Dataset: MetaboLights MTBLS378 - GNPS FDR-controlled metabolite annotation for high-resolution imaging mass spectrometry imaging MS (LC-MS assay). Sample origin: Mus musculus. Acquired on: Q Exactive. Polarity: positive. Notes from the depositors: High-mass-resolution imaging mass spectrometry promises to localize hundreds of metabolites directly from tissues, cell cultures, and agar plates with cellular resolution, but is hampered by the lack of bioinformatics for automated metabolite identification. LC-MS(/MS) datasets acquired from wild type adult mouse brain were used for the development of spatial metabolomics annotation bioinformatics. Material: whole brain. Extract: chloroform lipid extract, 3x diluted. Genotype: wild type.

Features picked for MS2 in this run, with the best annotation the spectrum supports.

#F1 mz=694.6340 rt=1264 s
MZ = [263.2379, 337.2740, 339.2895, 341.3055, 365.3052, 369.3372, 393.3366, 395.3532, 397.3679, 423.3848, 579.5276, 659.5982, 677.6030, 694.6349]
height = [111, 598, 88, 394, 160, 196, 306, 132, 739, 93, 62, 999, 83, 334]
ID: [M+NH4]+ of DG 40:2, C43H80O5 (rule-based lipid annotation).
Annotated peaks: 263.2379 C18H31O+; 337.2740 C21H37O3+; 339.2895 C21H39O3+; 341.3055 C21H41O3+; 365.3052 C23H41O3+; 369.3372 C23H45O3+; 393.3366 C25H45O3+; 395.3532 C25H47O3+; 397.3679 C25H49O3+; 423.3848 C27H51O3+; 659.5982 C43H79O4+ loss of H2O + NH3; 677.6030 C43H81O5+ loss of NH3; 694.6349 C43H84NO5+ (precursor)

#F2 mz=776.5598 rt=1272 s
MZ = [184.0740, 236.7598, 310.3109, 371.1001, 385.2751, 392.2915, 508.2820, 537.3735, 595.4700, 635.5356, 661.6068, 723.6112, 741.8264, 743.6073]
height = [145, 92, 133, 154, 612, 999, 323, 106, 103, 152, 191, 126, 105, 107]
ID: Composition C45H79NO7P+; not identified further. Class: Glycerophospholipids. (p = 0.99).
Annotated peaks: 184.0740 C5H15NO4P+; 310.3109 C20H40NO+; 392.2915 C20H43NO4P+; 508.2820 C27H43NO6P+; 537.3735 C31H54O5P+

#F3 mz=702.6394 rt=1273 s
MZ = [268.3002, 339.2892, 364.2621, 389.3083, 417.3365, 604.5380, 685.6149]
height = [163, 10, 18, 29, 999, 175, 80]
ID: C45H84NO4+; most likely C45H80O4 as [M+NH4]+. No structure assigned. Class: Glycerolipids. (p = 0.92).
Annotated peaks: 268.3002 C18H38N+; 417.3365 C27H45O3+; 685.6149 C45H81O4+ loss of NH3

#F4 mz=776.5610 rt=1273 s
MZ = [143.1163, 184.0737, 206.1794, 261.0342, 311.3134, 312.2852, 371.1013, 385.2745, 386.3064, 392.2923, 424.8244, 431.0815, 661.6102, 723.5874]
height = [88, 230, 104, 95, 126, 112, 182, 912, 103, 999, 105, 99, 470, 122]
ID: Composition C45H79NO7P+; not identified further. Class: Glycerophospholipids. (p = 0.99).
Annotated peaks: 184.0737 C5H15NO4P+; 386.3064 C25H40NO2+

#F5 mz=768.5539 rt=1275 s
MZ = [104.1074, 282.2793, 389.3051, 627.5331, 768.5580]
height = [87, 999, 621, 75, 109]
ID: C43H79NO8P+; most likely C43H78NO8P as [M+H]+. No structure assigned. Class: Glycerophospholipids. (p = 0.90).
Chance of each structure for C43H78NO8P [M+H]+: CCCCCC=CCC=CCC=CCC=CCCCCCC(=O)OCC(O)COP(=O)(O)OCCNC(=O)CCCCCCCCCCCCCCC (0.44); none of these (0.56)
Annotated peaks: 104.1074 C5H14NO+; 282.2793 C18H36NO+; 389.3051 C25H41O3+; 627.5331 C41H71O4+; 768.5580 C43H79NO8P+ (precursor)
